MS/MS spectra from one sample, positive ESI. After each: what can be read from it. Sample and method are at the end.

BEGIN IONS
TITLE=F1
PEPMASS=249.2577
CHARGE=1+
55.0549 26 C4H7+ loss of C14H26
67.0548 84 C5H7+ loss of C13H26
69.0704 34 C5H9+ loss of C13H24
79.0547 30 C6H7+ loss of C12H26
81.0704 88 C6H9+ loss of C12H24
83.0859 22 C6H11+ loss of C12H22
93.0702 31 C7H9+ loss of C11H24
95.0859 100 C7H11+ loss of C11H22
109.1014 48 C8H13+ loss of C10H20
121.1012 23 C9H13+ loss of C9H20
END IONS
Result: The ion is C18H33+. RT = 7 s

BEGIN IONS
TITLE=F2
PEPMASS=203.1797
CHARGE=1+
67.0548 42 C5H7+ loss of C10H16
79.0547 40 C6H7+ loss of C9H16
81.0703 41 C6H9+ loss of C9H14
91.0546 100 C7H7+ loss of C8H16
93.0702 43 C7H9+ loss of C8H14
105.0701 57 C8H9+ loss of C7H14
119.0857 41 C9H11+ loss of C6H12
133.1011 39 C10H13+ loss of C5H10
138.0548 38
203.1792 84 C15H23+ (precursor)
END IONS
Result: The ion is C15H23+. RT = 7 s

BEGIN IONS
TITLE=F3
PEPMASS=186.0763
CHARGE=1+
55.0550 60 C4H7+ loss of C4H5NO4
67.0548 36 C5H7+ loss of C3H5NO4
69.0705 80 C5H9+ loss of C3H3NO4
70.0657 70 C4H8N+ loss of C4H4O4
83.0860 48 C6H11+ loss of C2HNO4
84.0449 45 C4H6NO+ loss of C4H6O3
85.0289 100 C4H5O2+ loss of C4H7NO2
88.0219 36
114.0551 51 C5H8NO2+ loss of C3H4O2
126.0550 49 C6H8NO2+ loss of C2H4O2
END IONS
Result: The ion is C8H12NO4+. RT = 7 s

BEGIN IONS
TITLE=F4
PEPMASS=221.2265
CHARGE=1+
67.0548 77 C5H7+ loss of C11H22
69.0704 36 C5H9+ loss of C11H20
73.0473 68
79.0547 29 C6H7+ loss of C10H22
81.0703 89 C6H9+ loss of C10H20
83.0859 25 C6H11+ loss of C10H18
91.0577 33
93.0702 32 C7H9+ loss of C9H20
95.0858 100 C7H11+ loss of C9H18
109.1013 41 C8H13+ loss of C8H16
END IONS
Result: The ion is C16H29+. RT = 7 s

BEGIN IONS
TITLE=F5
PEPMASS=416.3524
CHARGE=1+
57.0706 44 C4H9+
67.0548 41 C5H7+
69.0704 46 C5H9+
81.0703 92 C6H9+
95.0858 100 C7H11+
105.0700 46 C8H9+
107.0858 42 C8H11+
109.1013 45 C8H13+
398.3412 59
416.3544 49 C27H46NO2+ (precursor)
END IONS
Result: The ion is C27H46NO2+. RT = 7 s

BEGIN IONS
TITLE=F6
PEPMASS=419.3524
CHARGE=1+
57.0706 50 C4H9+
69.0704 57 C5H9+
81.0703 81 C6H9+
93.0700 52 C7H9+
95.0859 100 C7H11+
105.0701 45 C8H9+
109.1015 49 C8H13+
383.3316 48 C27H43O+ loss of 2 H2O
401.3409 48
419.3506 66 C27H47O3+ (precursor)
END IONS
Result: Ion C27H47O3+, likely [M+H]+ of C27H46O3; structure open. Likely class: Steroids and steroid derivatives. RT = 8 s.
Ranked candidates for C27H46O3 [M+H]+: 7alpha,25-dihydroxycholesterol, CC(CCCC(C)(C)O)C1CCC2C3C(O)C=C4CC(O)CCC4(C)C3CCC12C: 0.12; cholestan-6-oxo-3,5-diol (LMST01010126), CC(C)CCCC(C)C1CCC2C3CC(=O)C4(O)CC(O)CCC4(C)C3CCC12C: 0.11; CC(C)CCCC(C)C1CCC2C3C=CC4(OO)CC(O)CCC4(C)C3CCC12C: 0.05; cholest-5-ene-3beta,7alpha,26-triol, CC(CO)CCCC(C)C1CCC2C3C(O)C=C4CC(O)CCC4(C)C3CCC12C: 0.05; CC(C)CCCC(C)C1CCC2C3C(O)C=C4CC(O)C(O)CC4(C)C3CCC12C: 0.05; other: 0.62

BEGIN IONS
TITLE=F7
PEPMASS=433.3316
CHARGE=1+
57.0705 38 C4H9+
67.0547 48 C5H7+
69.0705 59 C5H9+
81.0704 97 C6H9+
93.0701 48 C7H9+
95.0859 100 C7H11+
105.0703 40 C8H9+
107.0858 32 C8H11+
109.1015 53 C8H13+
415.3176 35
END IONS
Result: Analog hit: Methyl Deoxycholate | COC(=O)CCC(C)C1CCC2C3CCC4CC(O)CCC4(C)C3CC(O)C12C | [M+H]+ | delta +26.0157 | +C2H2. (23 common, 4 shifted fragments) Likely C27H44O4, observed as [M+H]+. Treat the relationship as a lead only. RT = 9 s

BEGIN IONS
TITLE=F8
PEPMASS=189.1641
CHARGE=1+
67.0548 48 C5H7+ loss of C9H14
79.0547 59 C6H7+ loss of C8H14
81.0703 51 C6H9+ loss of C8H12
91.0545 100 C7H7+ loss of C7H14
93.0702 59 C7H9+ loss of C7H12
95.0858 56 C7H11+ loss of C7H10
105.0701 76 C8H9+ loss of C6H12
107.0857 53 C8H11+ loss of C6H10
119.0855 56 C9H11+ loss of C5H10
189.1635 78 C14H21+ (precursor)
END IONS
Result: Precursor ion composition C14H21+; no structure assigned. RT = 9 s

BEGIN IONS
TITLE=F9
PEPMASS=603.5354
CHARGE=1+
55.0549 49 C4H7+
57.0706 73 C4H9+
67.0548 86 C5H7+
69.0704 52 C5H9+
71.0861 41 C5H11+
79.0548 34 C6H7+
81.0703 100 C6H9+
93.0701 34 C7H9+
95.0858 96 C7H11+
603.5342 75 C39H71O4+ (precursor)
END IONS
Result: Ion C39H71O4+, likely [M+H-H2O]+ of C39H72O5; structure open. Likely class: Glycerolipids. RT = 10 s

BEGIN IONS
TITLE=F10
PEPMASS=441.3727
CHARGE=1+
57.0706 39 C4H9+
67.0548 32 C5H7+
69.0704 38 C5H9+
70.0756 31
81.0703 62 C6H9+
95.0859 100 C7H11+
107.0858 29 C8H11+
109.1013 36 C8H13+
119.0856 40 C9H11+
121.1012 32 C9H13+
END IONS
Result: The ion is C30H49O2+. Likely class: Prenol lipids. RT = 10 s

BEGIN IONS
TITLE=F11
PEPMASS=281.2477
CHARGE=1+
55.0549 64 C4H7+
57.0706 62 C4H9+
67.0548 48 C5H7+
69.0705 100 C5H9+
71.0861 41 C5H11+
81.0703 74 C6H9+
83.0860 72 C6H11+ loss of C12H22O2
95.0858 69 C7H11+ loss of C11H22O2
97.1015 60 C7H13+ loss of C11H20O2
109.1014 40 C8H13+ loss of C10H20O2
END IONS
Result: The ion is C18H33O2+. Likely class: Fatty Acyls. RT = 11 s

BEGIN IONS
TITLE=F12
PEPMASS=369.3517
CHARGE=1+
67.0548 29 C5H7+
81.0703 57 C6H9+
93.0702 26 C7H9+
95.0859 56 C7H11+
105.0700 32 C8H9+
109.1013 53 C8H13+
135.1169 38 C10H15+
147.1166 72 C11H15+
161.1322 38 C12H17+
369.3507 100 C27H45+ (precursor)
END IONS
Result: The ion is C27H45+. Likely class: Steroids and steroid derivatives. RT = 11 s

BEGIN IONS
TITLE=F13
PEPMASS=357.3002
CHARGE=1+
55.0549 35 C4H7+
57.0706 100 C4H9+
67.0548 47 C5H7+
69.0704 47 C5H9+
71.0861 64 C5H11+
81.0703 69 C6H9+
83.0859 42 C6H11+
95.0858 77 C7H11+
109.1014 39 C8H13+
341.3043 61
END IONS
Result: [M+H]+ of MG 18:1, C21H40O4. RT = 11 s

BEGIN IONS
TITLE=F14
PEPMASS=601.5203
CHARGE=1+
55.0549 29 C4H7+
67.0549 89 C5H7+
69.0705 47 C5H9+
79.0547 38 C6H7+
81.0703 92 C6H9+
83.0860 29 C6H11+
93.0702 42 C7H9+
95.0859 100 C7H11+
109.1014 29 C8H13+
601.5181 73 C39H69O4+ (precursor)
END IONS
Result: Ion C39H69O4+, likely [M+H-H2O]+ of C39H70O5; structure open. Likely class: Glycerolipids. RT = 11 s

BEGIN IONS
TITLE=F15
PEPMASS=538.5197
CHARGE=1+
57.0707 33 C4H9+
67.0546 9 C5H7+
69.0704 7 C5H9+
71.0859 21 C5H11+
81.0702 10 C6H9+
82.0654 24 C5H8N+
95.0857 18 C7H11+
264.2678 100
265.2716 18
538.5170 8 C34H68NO3+ (precursor)
END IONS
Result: Level 3: Cer 18:1;O2/16:0 | C34H67NO3 | [M+H]+. RT = 12 s

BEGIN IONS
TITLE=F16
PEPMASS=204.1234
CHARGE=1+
60.0451 69 C2H6NO+ loss of C7H12O3
67.0548 29 C5H7+ loss of C4H11NO4
84.0448 40 C4H6NO+ loss of C5H12O3
85.0288 77 C4H5O2+ loss of C5H13NO2
91.0546 56 C7H7+ loss of C2H11NO4
105.0701 30 C8H9+ loss of CH9NO4
126.0550 34 C6H8NO2+ loss of C3H10O2
138.0548 31 C7H8NO2+ loss of C2H10O2
168.1017 100 C9H14NO2+ loss of 2 H2O
204.1229 41 C9H18NO4+ (precursor)
END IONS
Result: The ion is C9H18NO4+. RT = 17 s.
Ranked candidates for C9H19NO5 [M+H-H2O]+: 3,4,5,6-tetrahydroxy-2-(propan-2-ylamino)hexanal, CC(C)NC(C=O)C(O)C(O)C(O)CO: 0.20; 2-(hydroxymethyl)-6-(propan-2-ylamino)oxane-3,4,5-triol, CC(C)NC1OC(CO)C(O)C(O)C1O: 0.06; other: 0.74

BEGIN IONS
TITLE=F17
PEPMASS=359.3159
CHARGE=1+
57.0705 100 C4H9+
67.0548 45 C5H7+
69.0704 36 C5H9+
71.0860 75 C5H11+
81.0703 55 C6H9+
83.0859 34 C6H11+
85.1015 40 C6H13+
95.0858 78 C7H11+
109.1012 35 C8H13+
341.3039 70
END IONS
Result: Ion C21H43O4+, likely [M+H]+ of C21H42O4; structure open. Likely class: Glycerolipids. RT = 23 s

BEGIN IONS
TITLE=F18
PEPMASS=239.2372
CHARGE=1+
55.0549 38 C4H7+ loss of C12H24O
57.0706 93 C4H9+ loss of C12H22O
67.0548 70 C5H7+ loss of C11H24O
69.0704 46 C5H9+ loss of C11H22O
71.0861 60 C5H11+ loss of C11H20O
81.0704 77 C6H9+ loss of C10H22O
83.0859 42 C6H11+ loss of C10H20O
95.0859 100 C7H11+ loss of C9H20O
109.1014 39 C8H13+ loss of C8H18O
220.0959 28
END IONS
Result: The ion is C16H31O+. RT = 23 s.
Ranked candidates: hexadec-1-yn-3-ol, C#CC(O)CCCCCCCCCCCCC as [M+H]+: 0.08; Palmitic acid, CCCCCCCCCCCCCCCC(=O)O as [M+H-H2O]+: 0.06; other: 0.86

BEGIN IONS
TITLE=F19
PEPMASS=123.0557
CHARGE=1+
67.0548 2
78.0343 7 C5H4N+ loss of CH3NO
79.0547 2
80.0499 35 C5H6N+ loss of HNCO
81.0703 3
95.0494 7
96.0447 15 C5H6NO+ loss of HCN
105.0703 3
106.0290 3 C6H4NO+ loss of NH3
123.0553 100 C6H7N2O+ (precursor)
END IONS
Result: Formula C6H6N2O, ion [M+H]+. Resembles Nicotinamide (NC(=O)c1cccnc1) but not peak for peak; possibly an isomer. The isomer Isonicotinamide (NC(=O)c1ccncc1) fits about as well. (Organoheterocyclic compounds > Pyridines and derivatives). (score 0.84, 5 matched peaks). RT = 24 s

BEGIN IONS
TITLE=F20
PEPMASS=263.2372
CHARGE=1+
67.0548 76 C5H7+ loss of C13H24O
69.0704 38 C5H9+ loss of C13H22O
81.0703 100 C6H9+ loss of C12H22O
93.0702 40 C7H9+ loss of C11H22O
95.0858 84 C7H11+ loss of C11H20O
107.0857 29 C8H11+ loss of C10H20O
109.1013 47 C8H13+ loss of C10H18O
121.1012 31 C9H13+ loss of C9H18O
245.2260 47 C18H29+ loss of H2O
263.2362 85 C18H31O+ (precursor)
END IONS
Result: The ion is C18H31O+. Likely class: Fatty Acyls. RT = 24 s

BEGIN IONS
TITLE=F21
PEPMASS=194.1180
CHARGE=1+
58.0658 26 C3H8N+ loss of C8H8O2
67.0548 13 C5H7+ loss of C6H9NO2
79.0547 15 C6H7+ loss of C5H9NO2
81.0703 22 C6H9+ loss of C5H7NO2
91.0546 13 C7H7+ loss of C4H9NO2
93.0702 14 C7H9+ loss of C4H7NO2
107.0493 19 C7H7O+ loss of C4H9NO
135.0440 86 C8H7O2+ loss of C3H9N
154.9415 14
194.1173 100 C11H16NO2+ (precursor)
END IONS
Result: The ion is C11H16NO2+. RT = 26 s.
Ranked candidates for C11H16NO2 [M]+: (4-carboxyphenyl)methyl-trimethylazanium, C[N+](C)(C)Cc1ccc(C(=O)O)cc1: 0.13; other: 0.87

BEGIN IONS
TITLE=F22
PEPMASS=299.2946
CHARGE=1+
55.0549 49 C4H7+
57.0705 100 C4H9+
67.0548 49 C5H7+
69.0704 89 C5H9+
71.0860 63 C5H11+
81.0703 83 C6H9+
83.0859 58 C6H11+
95.0859 73 C7H11+
136.0617 42
299.2939 94 C19H39O2+ (precursor)
END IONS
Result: Ion C19H39O2+, likely [M+H]+ of C19H38O2; structure open. Likely class: Fatty Acyls. RT = 28 s

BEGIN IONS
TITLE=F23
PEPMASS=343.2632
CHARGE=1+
57.0706 63 C4H9+
67.0548 47 C5H7+
69.0704 38 C5H9+
71.0860 36 C5H11+
81.0703 59 C6H9+
93.0702 36 C7H9+
95.0858 51 C7H11+
105.0701 37 C8H9+
341.3045 60
343.2621 100 C23H35O2+ (precursor)
END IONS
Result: The ion is C23H35O2+. Likely class: Fatty Acyls. RT = 29 s

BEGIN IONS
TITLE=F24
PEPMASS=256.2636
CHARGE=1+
55.0550 13 C4H7+
57.0706 25 C4H9+ loss of C12H25NO
67.0548 12 C5H7+ loss of C11H27NO
69.0704 17 C5H9+ loss of C11H25NO
71.0860 12 C5H11+ loss of C11H23NO
81.0703 17 C6H9+ loss of C10H25NO
83.0859 14 C6H11+ loss of C10H23NO
88.0760 15
95.0859 15 C7H11+ loss of C9H23NO
256.2628 100 C16H34NO+ (precursor)
END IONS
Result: The ion is C16H34NO+. RT = 29 s

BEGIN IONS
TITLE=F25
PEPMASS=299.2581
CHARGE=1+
55.0549 69 C4H7+
57.0705 100 C4H9+
67.0548 46 C5H7+
69.0704 88 C5H9+
71.0860 58 C5H11+
81.0703 82 C6H9+
83.0859 66 C6H11+
95.0858 73 C7H11+
97.1015 53 C7H13+
136.0616 44
END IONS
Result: The ion is C18H35O3+. RT = 30 s

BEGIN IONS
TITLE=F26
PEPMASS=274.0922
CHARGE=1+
60.0451 26 C2H6NO+
67.0548 20 C5H7+
79.0548 18 C6H7+ loss of C5H9NO7
81.0705 18 C6H9+ loss of C5H7NO7
95.0860 18 C7H11+ loss of C4H5NO7
121.0284 100 C7H5O2+ loss of C4H11NO5
151.0394 20 C8H7O3+ loss of C3H9NO4
167.0335 41 C8H7O4+ loss of C3H9NO3
197.0447 30 C9H9O5+ loss of C2H7NO2
274.0908 45 C11H16NO7+ (precursor)
END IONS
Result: The ion is C11H16NO7+. Possibly formed in the source. RT = 30 s

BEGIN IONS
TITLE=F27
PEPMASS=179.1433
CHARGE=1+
56.9654 54
67.0548 56 C5H7+ loss of C7H12O
79.0547 51 C6H7+ loss of C6H12O
81.0703 73 C6H9+ loss of C6H10O
91.0546 100 C7H7+ loss of C5H12O
93.0702 50 C7H9+ loss of C5H10O
95.0859 44 C7H11+ loss of C5H8O
111.9685 63
119.0491 69
160.0754 88
END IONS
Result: The ion is C12H19O+. Possibly formed in the source. RT = 34 s

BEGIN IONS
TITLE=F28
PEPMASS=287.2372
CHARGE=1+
57.0705 41 C4H9+
71.0861 28 C5H11+
81.0704 33 C6H9+
95.0858 34 C7H11+ loss of C13H20O
105.0701 82 C8H9+ loss of C12H22O
113.0597 52
117.0698 27 C9H9+ loss of C11H22O
131.0851 26 C10H11+ loss of C10H20O
269.2266 39 C20H29+ loss of H2O
287.2367 100 C20H31O+ (precursor)
END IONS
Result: The ion is C20H31O+. RT = 42 s

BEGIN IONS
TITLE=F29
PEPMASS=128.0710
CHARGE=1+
55.0185 5
57.0454 10
71.0497 6
82.0655 18 C5H8N+ loss of CH2O2
84.0448 100 C4H6NO+ loss of C2H4O
84.0811 9
84.9600 4
128.0707 11 C6H10NO2+ (precursor)
END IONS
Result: Level 3: related to the [M+H-H2O]+ ion of 5-aminopentanoate, NCCCCC(=O)O, with +CO (+27.9949 Da). (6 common, 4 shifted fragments) That gives C6H10NO2+. The formula is firmer than the structure. RT = 45 s

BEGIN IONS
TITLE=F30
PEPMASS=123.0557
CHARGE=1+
53.0392 2 C4H5+ loss of C2H2N2O
78.0343 7 C5H4N+ loss of CH3NO
79.0546 2
80.0500 33 C5H6N+ loss of HNCO
81.0702 2
95.0495 6
96.0447 13 C5H6NO+ loss of HCN
105.0701 3
106.0289 3 C6H4NO+ loss of NH3
123.0553 100 C6H7N2O+ (precursor)
END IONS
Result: Putatively Nicotinamide (C6H6N2O, [M+H]+): C(N)(=O)c1cccnc1. Belongs to Organoheterocyclic compounds / Pyridines and derivatives. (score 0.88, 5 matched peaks). RT = 48 s

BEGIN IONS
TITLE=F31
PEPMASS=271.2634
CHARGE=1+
55.0548 44 C4H7+
57.0705 94 C4H9+
67.0548 46 C5H7+
69.0704 81 C5H9+
81.0703 94 C6H9+ loss of C11H26O2
83.0860 51 C6H11+ loss of C11H24O2
84.9599 42
95.0859 75 C7H11+ loss of C10H24O2
109.1012 42 C8H13+ loss of C9H22O2
271.2639 100 C17H35O2+ (precursor)
END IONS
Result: Ion C17H35O2+, likely [M+H]+ of C17H34O2; structure open. Likely class: Fatty Acyls. RT = 49 s

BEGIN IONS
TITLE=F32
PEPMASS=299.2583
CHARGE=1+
55.0549 58 C4H7+
57.0706 100 C4H9+
67.0548 46 C5H7+
69.0704 92 C5H9+
71.0860 57 C5H11+
81.0703 57 C6H9+
83.0859 58 C6H11+
93.0702 34 C7H9+
95.0858 61 C7H11+
97.1015 50 C7H13+
END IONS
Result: The ion is C18H35O3+. RT = 52 s

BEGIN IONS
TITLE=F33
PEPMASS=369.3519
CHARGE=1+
67.0548 26 C5H7+
81.0703 49 C6H9+
93.0702 27 C7H9+
95.0858 53 C7H11+
105.0700 26 C8H9+
109.1013 44 C8H13+
135.1168 38 C10H15+
147.1167 57 C11H15+
161.1324 41 C12H17+
369.3509 100 C27H45+ (precursor)
END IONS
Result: The ion is C27H45+. Likely class: Steroids and steroid derivatives. RT = 53 s

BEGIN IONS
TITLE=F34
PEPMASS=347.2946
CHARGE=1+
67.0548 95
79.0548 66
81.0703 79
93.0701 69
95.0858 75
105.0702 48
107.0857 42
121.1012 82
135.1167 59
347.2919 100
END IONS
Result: No annotation. RT = 53 s

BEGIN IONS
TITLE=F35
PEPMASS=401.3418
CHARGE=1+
69.0704 17 C5H9+
81.0703 36 C6H9+
83.0857 13 C6H11+
93.0702 13 C7H9+
95.0858 42 C7H11+
105.0700 16 C8H9+
109.1014 15 C8H13+
157.1008 11 C12H13+
159.1171 8 C12H15+
401.3403 100 C27H45O2+ (precursor)
END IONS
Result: Ion C27H45O2+, likely [M+H]+ of C27H44O2; structure open. Likely class: Steroids and steroid derivatives. RT = 54 s.
Ranked candidates for C27H44O2 [M+H]+: 7-Oxocholesterol, CC(C)CCCC(C)C1CCC2C3C(=O)C=C4CC(O)CCC4(C)C3CCC12C: 0.30; 7-Dehydrocholesterol 5,6-oxide, CC(C)CCCC(C)C1CCC2C3=CC4OC45CC(O)CCC5(C)C3CCC21C: 0.08; C=C1CC(O)C(O)CC1=CC=C1CCCC2(C)C1CCC2C(C)CCCC(C)C: 0.06; alfacalcidol, C=C1C(=CC=C2CCCC3(C)C2CCC3C(C)CCCC(C)C)CC(O)CC1O: 0.06; CC(C)CCCC(C)C1CCC2C3CC(=O)C4C(=O)CCCC4(C)C3CCC12C: 0.04; other: 0.46

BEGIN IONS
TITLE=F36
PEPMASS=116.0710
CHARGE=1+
55.0549 8 C4H7+ loss of CH3NO2
59.0498 4 C3H7O+ loss of C2H3NO
70.0657 100 C4H8N+ loss of CH2O2
71.0690 5
72.0813 54 C4H10N+ loss of CO2
86.0717 7
87.0445 5 C4H7O2+ loss of CH3N
114.0663 66
114.0914 12
116.0707 20 C5H10NO2+ (precursor)
END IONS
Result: Ion C5H10NO2+, likely [M+H]+ of C5H9NO2; structure open. Likely class: Carboxylic acids and derivatives. RT = 57 s.
Ranked candidates for C5H9NO2 [M+H]+: Proline, O=C(O)C1CCCN1: 0.34; 2-imino-3-methylbutanoic acid, CC(C)C(=N)C(=O)O: 0.04; 2-(prop-1-enylamino)acetic acid, CC=CNCC(=O)O: 0.03; other: 0.59

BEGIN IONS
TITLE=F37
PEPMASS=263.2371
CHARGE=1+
55.0549 35 C4H7+
67.0548 73 C5H7+ loss of C13H24O
69.0705 35 C5H9+ loss of C13H22O
79.0548 34 C6H7+ loss of C12H24O
81.0703 100 C6H9+ loss of C12H22O
93.0702 41 C7H9+ loss of C11H22O
95.0858 92 C7H11+ loss of C11H20O
109.1014 54 C8H13+ loss of C10H18O
245.2258 54
263.2362 98 C18H31O+ (precursor)
END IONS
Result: The ion is C18H31O+. RT = 57 s

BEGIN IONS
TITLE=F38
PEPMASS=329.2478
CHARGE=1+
57.0706 42 C4H9+
67.0548 45 C5H7+
72.0813 33
81.0704 56 C6H9+
91.0546 33 C7H7+
93.0702 39 C7H9+
95.0858 48 C7H11+
105.0701 27 C8H9+
109.1014 28 C8H13+
329.2470 100 C22H33O2+ (precursor)
END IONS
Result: The ion is C22H33O2+. RT = 60 s

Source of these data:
Mass spectrometer: Q Exactive Plus
Method: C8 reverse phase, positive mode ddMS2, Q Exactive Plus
Run type: standard
Title: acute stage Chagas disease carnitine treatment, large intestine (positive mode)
